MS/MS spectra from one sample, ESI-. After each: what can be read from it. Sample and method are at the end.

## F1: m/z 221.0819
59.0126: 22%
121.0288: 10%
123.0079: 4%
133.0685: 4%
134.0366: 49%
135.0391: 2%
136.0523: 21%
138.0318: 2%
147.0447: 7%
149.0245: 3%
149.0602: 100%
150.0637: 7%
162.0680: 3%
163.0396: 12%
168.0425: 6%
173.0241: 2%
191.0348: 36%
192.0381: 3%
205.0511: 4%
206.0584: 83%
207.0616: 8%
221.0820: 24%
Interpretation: Likely formula C12H14O4 ([M-H]-, ion C12H13O4-). Collision energy 27.5.
Peaks: 147.0447: C9H7O2-; 149.0602: C9H9O2-; 163.0396: C9H7O3-; 191.0348: C10H7O4-; 206.0584: C11H10O4-•; 221.0820: precursor

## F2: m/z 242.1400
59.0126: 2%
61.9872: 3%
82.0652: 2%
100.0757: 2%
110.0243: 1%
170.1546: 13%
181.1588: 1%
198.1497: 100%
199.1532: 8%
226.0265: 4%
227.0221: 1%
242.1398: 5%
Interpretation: Likely formula C12H21NO4 ([M-H]-, ion C12H20NO4-). Collision energy 27.5.
Peaks: 170.1546: C10H20NO-; 198.1497: C11H20NO2-; 242.1398: precursor

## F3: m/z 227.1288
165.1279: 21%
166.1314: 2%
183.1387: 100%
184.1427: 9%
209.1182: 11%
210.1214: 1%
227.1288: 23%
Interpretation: The ion is C12H19O4-. Collision energy 27.5.
Peaks: 165.1279: C11H17O-; 183.1387: C11H19O2-; 209.1182: C12H17O3-; 227.1288: precursor

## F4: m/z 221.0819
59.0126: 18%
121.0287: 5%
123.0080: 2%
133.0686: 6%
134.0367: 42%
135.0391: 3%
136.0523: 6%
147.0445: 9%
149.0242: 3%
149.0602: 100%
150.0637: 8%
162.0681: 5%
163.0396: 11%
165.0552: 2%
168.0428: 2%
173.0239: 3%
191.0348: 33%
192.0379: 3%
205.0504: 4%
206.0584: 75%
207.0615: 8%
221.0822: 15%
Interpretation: Likely formula C12H14O4 ([M-H]-, ion C12H13O4-). Collision energy 27.5.
Peaks: 134.0367: C8H6O2-•; 149.0602: C9H9O2-; 163.0396: C9H7O3-; 191.0348: C10H7O4-; 206.0584: C11H10O4-•; 221.0822: precursor

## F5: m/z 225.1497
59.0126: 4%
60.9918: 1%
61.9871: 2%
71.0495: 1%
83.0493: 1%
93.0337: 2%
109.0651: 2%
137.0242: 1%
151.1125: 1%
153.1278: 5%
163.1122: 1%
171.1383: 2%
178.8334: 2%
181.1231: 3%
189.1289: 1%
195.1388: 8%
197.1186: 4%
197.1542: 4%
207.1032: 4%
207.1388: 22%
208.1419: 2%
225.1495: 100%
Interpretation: The ion is C13H21O3-. Collision energy 27.5.
Peaks: 151.1125: C10H15O-; 163.1122: C11H15O-; 181.1231: C11H17O2-; 189.1289: C13H17O-; 195.1388: C12H19O2-; 197.1186: C11H17O3-; 197.1542: C12H21O2-; 207.1388: C13H19O2-; 225.1495: precursor

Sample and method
Study organism: Causonis japonica
Instrument: Q Exactive
Title: Reference metabolome of Causonis japonica, several tissues, redundant spectra removed
